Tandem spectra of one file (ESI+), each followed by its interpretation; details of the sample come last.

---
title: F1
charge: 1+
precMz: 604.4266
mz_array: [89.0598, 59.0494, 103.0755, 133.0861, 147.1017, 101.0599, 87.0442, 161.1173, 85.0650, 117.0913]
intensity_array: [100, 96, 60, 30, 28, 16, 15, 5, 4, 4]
ann: ["C4H9O2+", "C3H7O+", "C5H11O2+", "C6H13O3+", "C7H15O3+", "C5H9O2+", "C4H7O2+", "C8H17O3+", "C5H9O+", "C6H13O2+"]
ID: Likely formula C28H58O12 ([M+NH4]+, ion C28H62NO12+). Class: Organooxygen compounds. tR 16.3 min.

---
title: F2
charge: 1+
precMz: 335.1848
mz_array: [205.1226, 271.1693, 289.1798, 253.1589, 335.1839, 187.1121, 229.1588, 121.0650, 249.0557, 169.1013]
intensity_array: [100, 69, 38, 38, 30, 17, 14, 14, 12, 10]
ann: ["C13H17O2+", "C18H23O2+ (loss of CH2O2 + H2O)", "C18H25O3+ (loss of CH2O2)", "C18H21O+ (loss of CH6O4)", "C19H27O5+ (precursor)", "C13H15O+", "C16H21O+", "C8H9O+", null, "C13H13+"]
ID: The ion is C19H27O5+. tR 16.3 min.

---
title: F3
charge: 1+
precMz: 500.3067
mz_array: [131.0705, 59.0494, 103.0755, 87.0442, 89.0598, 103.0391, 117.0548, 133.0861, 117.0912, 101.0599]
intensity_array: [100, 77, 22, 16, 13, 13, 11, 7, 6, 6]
ann: ["C6H11O3+", "C3H7O+", "C5H11O2+", "C4H7O2+", "C4H9O2+", "C4H7O3+", "C5H9O3+", "C6H13O3+", "C6H13O2+", "C5H9O2+"]
ID: Likely formula C22H42O11 ([M+NH4]+, ion C22H46NO11+). tR 16.3 min.

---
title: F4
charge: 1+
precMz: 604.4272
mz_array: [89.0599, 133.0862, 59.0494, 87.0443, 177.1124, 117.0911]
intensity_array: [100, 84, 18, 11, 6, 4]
ann: ["C4H9O2+", "C6H13O3+", "C3H7O+", "C4H7O2+", "C8H17O4+", "C6H13O2+"]
ID: Likely formula C28H58O12 ([M+NH4]+, ion C28H62NO12+). tR 16.6 min.
Ranked candidates for C28H58O12 [M+NH4]+: CC(CO)OCC(C)OCC(C)OCC(C)OCC(C)OCC(C)OCCOCCOCCOCCOCCO (in silico): 9% | CC(O)COC(C)COC(C)COC(C)COC(C)COC(C)COCCOCCOCCOCCOCCO (in silico): 4% | other: 87%

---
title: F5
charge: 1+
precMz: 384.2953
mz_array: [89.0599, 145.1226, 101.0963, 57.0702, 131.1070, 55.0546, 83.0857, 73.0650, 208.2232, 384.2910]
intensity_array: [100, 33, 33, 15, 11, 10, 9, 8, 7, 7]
ann: ["C4H9O2+", "C8H17O2+", "C6H13O+", "C4H9+", "C7H15O2+", "C4H7+", "C6H11+", "C4H9O+", null, null]
ID: Likely formula C18H38O7 ([M+NH4]+, ion C18H42NO7+). Class: Organooxygen compounds. tR 16.7 min.

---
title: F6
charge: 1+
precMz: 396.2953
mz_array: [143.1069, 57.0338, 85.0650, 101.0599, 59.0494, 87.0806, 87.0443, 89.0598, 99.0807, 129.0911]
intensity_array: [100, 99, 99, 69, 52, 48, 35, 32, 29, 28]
ann: ["C8H15O2+", "C3H5O+", "C5H9O+", "C5H9O2+", "C3H7O+", "C5H11O+", "C4H7O2+", "C4H9O2+", "C6H11O+", "C7H13O2+"]
ID: Likely formula C19H38O7 ([M+NH4]+, ion C19H42NO7+). tR 16.8 min.

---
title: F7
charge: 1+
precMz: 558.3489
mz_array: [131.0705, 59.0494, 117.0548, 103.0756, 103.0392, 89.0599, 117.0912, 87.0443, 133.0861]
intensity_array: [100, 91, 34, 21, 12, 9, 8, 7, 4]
ann: ["C6H11O3+", "C3H7O+", "C5H9O3+", "C5H11O2+", "C4H7O3+", "C4H9O2+", "C6H13O2+", "C4H7O2+", "C6H13O3+"]
ID: Likely formula C25H48O12 ([M+NH4]+, ion C25H52NO12+). tR 17.0 min.
Ranked candidates for C25H48O12 [M+NH4]+: CCOC(=O)CCOCCOCCOCCOCCOCCOCCOCCOCC(=O)OC(C)(C)C: 6% | CCOC(=O)COCCOCCOCCOCCOCCOCCOCCOCCC(=O)OC(C)(C)C (in silico): 5% | other: 89%

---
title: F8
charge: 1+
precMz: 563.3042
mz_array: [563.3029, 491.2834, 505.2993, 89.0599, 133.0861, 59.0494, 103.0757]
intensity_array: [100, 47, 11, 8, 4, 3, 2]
ann: ["C25H48NaO12+ (precursor)", null, null, "C4H9O2+", "C6H13O3+", "C3H7O+", "C5H11O2+"]
ID: Likely formula C25H48O12 ([M+Na]+, ion C25H48NaO12+). tR 17.0 min.
Ranked candidates for C25H48O12 [M+Na]+: CCCCCC(=O)OCCOCCOCCOCCOCCOCCOCCOCCOCCC(=O)O: 21% | other: 79%

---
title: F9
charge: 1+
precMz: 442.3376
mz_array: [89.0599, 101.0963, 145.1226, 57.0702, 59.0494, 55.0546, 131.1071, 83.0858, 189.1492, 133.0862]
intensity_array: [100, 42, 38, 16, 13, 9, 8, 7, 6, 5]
ann: ["C4H9O2+", "C6H13O+", "C8H17O2+", "C4H9+", "C3H7O+", "C4H7+", "C7H15O2+", "C6H11+", "C10H21O3+", "C6H13O3+"]
ID: Likely formula C21H44O8 ([M+NH4]+, ion C21H48NO8+). Class: Organooxygen compounds. tR 17.3 min.
Ranked candidates for C21H44O8 [M+NH4]+: CCCCOCCOCCOCCOCCOCCOCCOCCOCCC (in silico): 7% | CCCCOCCOCCOCCOCCOCCOCCOCCOC(C)C: 5% | other: 88%

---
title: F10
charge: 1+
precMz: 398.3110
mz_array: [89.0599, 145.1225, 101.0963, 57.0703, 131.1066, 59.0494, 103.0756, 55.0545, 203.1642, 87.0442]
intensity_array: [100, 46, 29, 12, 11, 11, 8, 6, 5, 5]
ann: ["C4H9O2+", "C8H17O2+", "C6H13O+", "C4H9+", "C7H15O2+", "C3H7O+", "C5H11O2+", "C4H7+", "C11H23O3+", "C4H7O2+"]
ID: Likely formula C19H40O7 ([M+NH4]+, ion C19H44NO7+). tR 17.3 min.

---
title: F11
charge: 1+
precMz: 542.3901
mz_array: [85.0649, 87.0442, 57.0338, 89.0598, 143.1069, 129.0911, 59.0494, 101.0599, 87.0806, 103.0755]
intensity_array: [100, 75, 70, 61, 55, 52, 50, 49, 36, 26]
ann: ["C5H9O+", "C4H7O2+", "C3H5O+", "C4H9O2+", "C8H15O2+", "C7H13O2+", "C3H7O+", "C5H9O2+", "C5H11O+", "C5H11O2+"]
ID: Likely formula C26H52O10 ([M+NH4]+, ion C26H56NO10+). tR 17.3 min.

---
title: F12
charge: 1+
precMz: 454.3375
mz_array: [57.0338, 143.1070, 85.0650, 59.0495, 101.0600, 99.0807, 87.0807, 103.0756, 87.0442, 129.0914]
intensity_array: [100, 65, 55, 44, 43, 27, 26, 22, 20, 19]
ann: ["C3H5O+", "C8H15O2+", "C5H9O+", "C3H7O+", "C5H9O2+", "C6H11O+", "C5H11O+", "C5H11O2+", "C4H7O2+", "C7H13O2+"]
ID: Likely formula C22H44O8 ([M+NH4]+, ion C22H48NO8+). Class: Organooxygen compounds. tR 17.4 min.

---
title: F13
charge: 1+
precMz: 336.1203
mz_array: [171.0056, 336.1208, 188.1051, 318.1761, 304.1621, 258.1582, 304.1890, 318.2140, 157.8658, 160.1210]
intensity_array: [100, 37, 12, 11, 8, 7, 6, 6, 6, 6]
ann: [null, "C18H19NNaO4+ (precursor)", "C10H15NNaO+", null, null, null, null, null, null, null]
ID: 2-[4-(Diethylamino)-2-hydroxybenzoyl]benzoic acid, CCN(CC)c1ccc(C(=O)c2ccccc2C(=O)O)c(O)c1; C18H19NO4, [M+Na]+. No standard was run. Another ion of the same compound would help confirm this. tR 17.6 min.

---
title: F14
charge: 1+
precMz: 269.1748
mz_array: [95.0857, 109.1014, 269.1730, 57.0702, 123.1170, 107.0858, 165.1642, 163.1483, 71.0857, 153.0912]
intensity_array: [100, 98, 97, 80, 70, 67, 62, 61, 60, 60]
ann: ["C7H11+", "C8H13+", "C15H25O4+ (precursor)", "C4H9+", "C9H15+", "C8H11+", "C12H21+", "C12H19+", "C5H11+", "C9H13O2+"]
ID: The ion is C15H25O4+. tR 17.8 min.

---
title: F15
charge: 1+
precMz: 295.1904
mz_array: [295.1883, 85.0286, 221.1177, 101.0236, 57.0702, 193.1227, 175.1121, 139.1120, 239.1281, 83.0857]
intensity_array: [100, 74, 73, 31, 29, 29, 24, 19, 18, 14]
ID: Unassigned. tR 17.8 min.

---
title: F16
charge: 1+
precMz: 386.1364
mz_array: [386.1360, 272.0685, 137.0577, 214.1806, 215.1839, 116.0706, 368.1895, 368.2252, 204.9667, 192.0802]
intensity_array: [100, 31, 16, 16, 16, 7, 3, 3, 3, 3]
ann: ["C22H21NNaO4+ (precursor)", "C16H11NNaO2+", "C6H10NaO2+", null, null, "C5H10NO2+", null, null, null, "C14H10N+"]
ID: Likely formula C22H21NO4 ([M+Na]+, ion C22H21NNaO4+). Another ion of the same compound would help confirm this. tR 17.9 min.

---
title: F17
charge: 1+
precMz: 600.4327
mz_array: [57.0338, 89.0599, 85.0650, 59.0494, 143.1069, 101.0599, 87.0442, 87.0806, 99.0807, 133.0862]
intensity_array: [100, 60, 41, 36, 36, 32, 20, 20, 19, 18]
ann: ["C3H5O+", "C4H9O2+", "C5H9O+", "C3H7O+", "C8H15O2+", "C5H9O2+", "C4H7O2+", "C5H11O+", "C6H11O+", "C6H13O3+"]
ID: Likely formula C29H58O11 ([M+NH4]+, ion C29H62NO11+). tR 17.9 min.

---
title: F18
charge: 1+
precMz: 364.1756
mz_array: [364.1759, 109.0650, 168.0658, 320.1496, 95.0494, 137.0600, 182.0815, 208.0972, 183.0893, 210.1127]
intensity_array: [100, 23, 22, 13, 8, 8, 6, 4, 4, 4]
ann: ["C19H26NO6+ (precursor)", "C7H9O+", "C8H10NO3+", "C17H22NO5+ (loss of C2H4O)", "C6H7O+", "C8H9O2+", "C9H12NO3+", "C11H14NO3+", "C9H13NO3+•", "C11H16NO3+"]
ID: Likely formula C19H25NO6 ([M+H]+, ion C19H26NO6+). tR 17.9 min.

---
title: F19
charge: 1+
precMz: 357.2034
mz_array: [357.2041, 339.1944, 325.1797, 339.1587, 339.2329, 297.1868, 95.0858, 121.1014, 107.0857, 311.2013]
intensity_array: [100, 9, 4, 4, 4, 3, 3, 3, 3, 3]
ann: ["C20H30NaO4+ (precursor)", "C20H28NaO3+ (loss of H2O)", "C19H26NaO3+ (loss of CH4O)", null, null, "C20H25O2+ (loss of H5NaO2)", "C7H11+", "C9H13+", "C8H11+", null]
ID: Likely formula C20H30O4 ([M+Na]+, ion C20H30NaO4+). tR 18.2 min.

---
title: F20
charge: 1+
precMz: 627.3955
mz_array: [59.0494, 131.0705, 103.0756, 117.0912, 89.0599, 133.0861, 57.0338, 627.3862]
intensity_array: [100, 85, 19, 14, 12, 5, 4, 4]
ann: ["C3H7O+", "C6H11O3+", "C5H11O2+", "C6H13O2+", "C4H9O2+", "C6H13O3+", "C3H5O+", null]
ID: The ion is C30H59O13+. tR 18.2 min.

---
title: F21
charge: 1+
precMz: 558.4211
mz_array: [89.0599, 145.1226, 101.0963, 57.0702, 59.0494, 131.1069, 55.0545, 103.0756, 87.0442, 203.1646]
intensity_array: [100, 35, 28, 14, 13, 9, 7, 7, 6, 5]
ann: ["C4H9O2+", "C8H17O2+", "C6H13O+", "C4H9+", "C3H7O+", "C7H15O2+", "C4H7+", "C5H11O2+", "C4H7O2+", "C11H23O3+"]
ID: Likely formula C27H56O10 ([M+NH4]+, ion C27H60NO10+). tR 18.3 min.
Ranked candidates for C27H56O10 [M+NH4]+: CCCCCOCCOCCOCCOCCOCCOCCOCCOCCOCCOCCCC: 10% | CCCCOCCCOCCOCCOCCOCCOCCOCCOCCOCCOCCCC (in silico): 3% | other: 87%

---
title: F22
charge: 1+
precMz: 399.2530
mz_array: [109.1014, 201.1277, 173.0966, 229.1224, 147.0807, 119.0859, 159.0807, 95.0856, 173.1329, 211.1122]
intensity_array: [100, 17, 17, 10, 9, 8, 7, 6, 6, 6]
ann: ["C8H13+", "C14H17O+", "C12H13O+", "C15H17O2+", "C10H11O+", "C9H11+", "C11H11O+", "C7H11+", "C13H17+", "C15H15O+"]
ID: The ion is C25H35O4+. tR 18.4 min.

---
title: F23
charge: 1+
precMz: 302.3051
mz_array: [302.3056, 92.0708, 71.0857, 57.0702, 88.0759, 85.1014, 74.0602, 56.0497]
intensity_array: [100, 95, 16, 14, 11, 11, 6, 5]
ann: ["C18H40NO2+ (precursor)", "C3H10NO2+", "C5H11+", "C4H9+", "C4H10NO+", "C6H13+", "C3H8NO+", "C3H6N+"]
ID: Likely formula C18H39NO2 ([M+H]+, ion C18H40NO2+). tR 18.5 min.

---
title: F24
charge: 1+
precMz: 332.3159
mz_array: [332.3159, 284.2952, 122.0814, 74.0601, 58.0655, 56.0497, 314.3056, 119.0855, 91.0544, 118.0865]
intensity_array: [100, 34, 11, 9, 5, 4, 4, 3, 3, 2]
ann: ["C19H42NO3+ (precursor)", "C18H38NO+ (loss of CH4O2)", "C4H12NO3+", "C3H8NO+", "C3H8N+", "C3H6N+", "C19H40NO2+ (loss of H2O)", "C9H11+", "C7H7+", "C5H12NO2+"]
ID: The ion is C19H42NO3+. tR 18.7 min.

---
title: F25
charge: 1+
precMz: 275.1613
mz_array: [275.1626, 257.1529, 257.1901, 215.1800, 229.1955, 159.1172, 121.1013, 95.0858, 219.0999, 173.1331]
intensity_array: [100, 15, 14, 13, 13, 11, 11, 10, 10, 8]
ann: ["C15H24NaO3+ (precursor)", "C15H22NaO2+ (loss of H2O)", null, null, null, "C12H15+", "C9H13+", "C7H11+", "C11H16NaO3+ (loss of C4H8)", "C13H17+"]
ID: The ion is C15H24NaO3+. Another ion of the same compound would help confirm this. tR 18.9 min.

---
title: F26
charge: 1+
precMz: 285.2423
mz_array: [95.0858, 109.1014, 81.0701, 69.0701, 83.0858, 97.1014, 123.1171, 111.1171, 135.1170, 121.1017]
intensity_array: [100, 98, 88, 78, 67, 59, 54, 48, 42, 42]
ann: ["C7H11+", "C8H13+", "C6H9+", "C5H9+", "C6H11+", "C7H13+", "C9H15+", "C8H15+", "C10H15+", "C9H13+"]
ID: Likely formula C17H32O3 ([M+H]+, ion C17H33O3+). tR 19.4 min.
Ranked candidates for C17H32O3 [M+H]+: methyl 12-oxohexadecanoate, CCCCC(=O)CCCCCCCCCCC(=O)OC: 10% | methyl 11-oxohexadecanoate, CCCCCC(=O)CCCCCCCCCC(=O)OC: 3% | other: 87%

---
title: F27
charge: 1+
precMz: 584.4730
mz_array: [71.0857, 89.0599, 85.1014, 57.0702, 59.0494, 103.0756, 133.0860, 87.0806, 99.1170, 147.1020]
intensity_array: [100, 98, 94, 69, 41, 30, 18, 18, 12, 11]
ann: ["C5H11+", "C4H9O2+", "C6H13+", "C4H9+", "C3H7O+", "C5H11O2+", "C6H13O3+", "C5H11O+", "C7H15+", "C7H15O3+"]
ID: Likely formula C30H62O9 ([M+NH4]+, ion C30H66NO9+). Class: Organooxygen compounds. tR 20.8 min.
Ranked candidates for C30H62O9 [M+NH4]+: CCCCCCCCCCOCC(C)OCC(C)OCC(C)OCC(C)OCCOCCOCCOCCO (in silico): 22% | other: 78%

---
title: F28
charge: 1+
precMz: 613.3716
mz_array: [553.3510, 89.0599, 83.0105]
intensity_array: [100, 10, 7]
ann: ["C32H50NaO6+ (loss of C2H4O2)", null, "C2H4NaO2+"]
ID: Likely formula C34H54O8 ([M+Na]+, ion C34H54NaO8+). tR 20.8 min.

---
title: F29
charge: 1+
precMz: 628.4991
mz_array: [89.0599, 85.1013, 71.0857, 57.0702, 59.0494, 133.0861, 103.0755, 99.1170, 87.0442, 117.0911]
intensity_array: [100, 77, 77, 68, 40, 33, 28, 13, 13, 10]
ann: ["C4H9O2+", "C6H13+", "C5H11+", "C4H9+", "C3H7O+", "C6H13O3+", "C5H11O2+", "C7H15+", "C4H7O2+", "C6H13O2+"]
ID: Likely formula C32H66O10 ([M+NH4]+, ion C32H70NO10+). tR 20.9 min.
Ranked candidates for C32H66O10 [M+NH4]+: CCCCCCCCCCOCC(C)OCC(C)OCC(C)OCC(C)OCCOCCOCCOCCOCCO (in silico): 17% | other: 83%

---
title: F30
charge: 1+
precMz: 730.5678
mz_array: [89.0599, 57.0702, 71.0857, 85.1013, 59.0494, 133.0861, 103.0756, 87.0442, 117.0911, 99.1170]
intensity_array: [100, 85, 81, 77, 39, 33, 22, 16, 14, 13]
ann: ["C4H9O2+", "C4H9+", "C5H11+", "C6H13+", "C3H7O+", "C6H13O3+", "C5H11O2+", "C4H7O2+", "C6H13O2+", "C7H15+"]
ID: Likely formula C37H76O12 ([M+NH4]+, ion C37H80NO12+). Class: Organooxygen compounds. tR 21.1 min.
Ranked candidates for C37H76O12 [M+NH4]+: CCCCCCCCCCCCOCC(C)OCC(C)OCC(C)OCCOCCOCCOCCOCCOCCOCCOCCO (in silico): 12% | CCCCCCCCCCCCCCCOCCOCCOCCOCCOCCOCCOCCOCCOCCOCCOCCO: 6% | other: 82%

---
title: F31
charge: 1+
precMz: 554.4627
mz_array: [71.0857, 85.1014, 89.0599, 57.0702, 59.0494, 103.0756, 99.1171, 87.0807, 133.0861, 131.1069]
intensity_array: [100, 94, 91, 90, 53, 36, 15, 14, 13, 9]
ann: ["C5H11+", "C6H13+", null, "C4H9+", "C3H7O+", "C5H11O2+", "C7H15+", "C5H11O+", null, "C7H15O2+"]
ID: Likely formula C29H60O8 ([M+NH4]+, ion C29H64NO8+). tR 21.3 min.
Ranked candidates for C29H60O8 [M+NH4]+: CCCCCCCCCCCCOCC(C)OCC(C)OCC(C)OCCOCCOCCOCCO: 24% | CCCCCCCCCCCCCOCC(C)OCC(C)OCCOCCOCCOCCOCCO: 8% | CCCCCCCCCCCCCCOCC(C)OCCOCCOCCOCCOCCOCCO: 6% | CCCCCCCCCCCCCCCOCCOCCOCCOCCOCCOCCOCCO: 6% | CCCCCCCCCCCOCC(C)OCC(C)OCC(C)OCC(C)OCCOCCOCCO (in silico): 4% | other: 52%

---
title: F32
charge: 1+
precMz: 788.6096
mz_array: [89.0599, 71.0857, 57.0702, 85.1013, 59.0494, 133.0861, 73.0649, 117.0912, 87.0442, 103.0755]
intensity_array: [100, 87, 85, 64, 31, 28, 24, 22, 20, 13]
ann: ["C4H9O2+", "C5H11+", "C4H9+", "C6H13+", "C3H7O+", "C6H13O3+", "C4H9O+", "C6H13O2+", "C4H7O2+", "C5H11O2+"]
ID: Likely formula C40H82O13 ([M+NH4]+, ion C40H86NO13+). Class: Organooxygen compounds. tR 21.4 min.
Ranked candidates for C40H82O13 [M+NH4]+: CCCCCCCCCCCCOCC(C)OCC(C)OCC(C)OCC(C)OCCOCCOCCOCCOCCOCCOCCOCCO (in silico): 17% | CCCCCCCCCCCCCCCCOCCOCCOCCOCCOCCOCCOCCOCCOCCOCCOCCOCCO: 3% | other: 80%

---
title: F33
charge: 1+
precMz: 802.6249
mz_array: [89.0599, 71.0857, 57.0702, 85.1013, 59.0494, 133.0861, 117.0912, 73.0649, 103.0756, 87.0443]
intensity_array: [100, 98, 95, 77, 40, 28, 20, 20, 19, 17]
ann: ["C4H9O2+", "C5H11+", "C4H9+", "C6H13+", "C3H7O+", "C6H13O3+", "C6H13O2+", "C4H9O+", "C5H11O2+", "C4H7O2+"]
ID: Likely formula C41H84O13 ([M+NH4]+, ion C41H88NO13+). tR 21.5 min.
Ranked candidates for C41H84O13 [M+NH4]+: CCCCCCCCCCCCOCC(C)OCC(C)OCC(C)OCC(C)OCC(C)OCCOCCOCCOCCOCCOCCOCCO (in silico): 14% | other: 86%

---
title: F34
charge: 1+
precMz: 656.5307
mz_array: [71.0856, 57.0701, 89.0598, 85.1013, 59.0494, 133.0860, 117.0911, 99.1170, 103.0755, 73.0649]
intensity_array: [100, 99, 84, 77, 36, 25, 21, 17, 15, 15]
ann: ["C5H11+", "C4H9+", null, "C6H13+", "C3H7O+", null, "C6H13O2+", "C7H15+", "C5H11O2+", "C4H9O+"]
ID: Likely formula C34H70O10 ([M+NH4]+, ion C34H74NO10+). tR 21.6 min.
Ranked candidates for C34H70O10 [M+NH4]+: CCCCCCCCCCCCOCC(C)OCC(C)OCC(C)OCC(C)OCCOCCOCCOCCOCCO: 26% | CCCCCCCCCCCCCOCC(C)OCC(C)OCC(C)OCCOCCOCCOCCOCCOCCO: 6% | other: 68%

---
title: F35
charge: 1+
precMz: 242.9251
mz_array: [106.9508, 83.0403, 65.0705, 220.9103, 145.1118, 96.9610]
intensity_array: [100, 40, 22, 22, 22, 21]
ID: Not annotated. tR 21.9 min.

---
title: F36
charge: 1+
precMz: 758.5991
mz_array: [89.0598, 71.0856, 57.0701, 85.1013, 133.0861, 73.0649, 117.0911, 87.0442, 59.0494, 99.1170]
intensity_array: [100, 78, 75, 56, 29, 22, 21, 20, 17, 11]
ann: ["C4H9O2+", "C5H11+", "C4H9+", "C6H13+", "C6H13O3+", "C4H9O+", "C6H13O2+", "C4H7O2+", "C3H7O+", "C7H15+"]
ID: Likely formula C39H80O12 ([M+NH4]+, ion C39H84NO12+). tR 21.9 min.
Ranked candidates for C39H80O12 [M+NH4]+: CCCCCCCCCCCCOCC(C)OCC(C)OCC(C)OCC(C)OCC(C)OCCOCCOCCOCCOCCOCCO: 49% | other: 51%

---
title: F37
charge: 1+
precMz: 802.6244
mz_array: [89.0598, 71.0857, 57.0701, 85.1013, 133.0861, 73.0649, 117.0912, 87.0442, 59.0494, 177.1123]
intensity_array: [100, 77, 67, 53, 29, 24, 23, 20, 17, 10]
ann: ["C4H9O2+", "C5H11+", "C4H9+", "C6H13+", "C6H13O3+", "C4H9O+", "C6H13O2+", "C4H7O2+", "C3H7O+", "C8H17O4+"]
ID: Likely formula C41H84O13 ([M+NH4]+, ion C41H88NO13+). tR 21.9 min.
Ranked candidates for C41H84O13 [M+NH4]+: CCCCCCCCCCCCOCC(C)OCC(C)OCC(C)OCC(C)OCC(C)OCCOCCOCCOCCOCCOCCOCCO (in silico): 14% | other: 86%

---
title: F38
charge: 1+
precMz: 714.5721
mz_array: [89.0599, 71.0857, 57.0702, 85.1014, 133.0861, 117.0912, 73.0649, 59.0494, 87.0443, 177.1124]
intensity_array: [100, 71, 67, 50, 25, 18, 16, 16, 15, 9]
ann: [null, "C5H11+", "C4H9+", "C6H13+", null, "C6H13O2+", "C4H9O+", "C3H7O+", "C4H7O2+", null]
ID: Likely formula C37H76O11 ([M+NH4]+, ion C37H80NO11+). tR 21.9 min.

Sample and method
Acquired on: Q Exactive HF
Preparation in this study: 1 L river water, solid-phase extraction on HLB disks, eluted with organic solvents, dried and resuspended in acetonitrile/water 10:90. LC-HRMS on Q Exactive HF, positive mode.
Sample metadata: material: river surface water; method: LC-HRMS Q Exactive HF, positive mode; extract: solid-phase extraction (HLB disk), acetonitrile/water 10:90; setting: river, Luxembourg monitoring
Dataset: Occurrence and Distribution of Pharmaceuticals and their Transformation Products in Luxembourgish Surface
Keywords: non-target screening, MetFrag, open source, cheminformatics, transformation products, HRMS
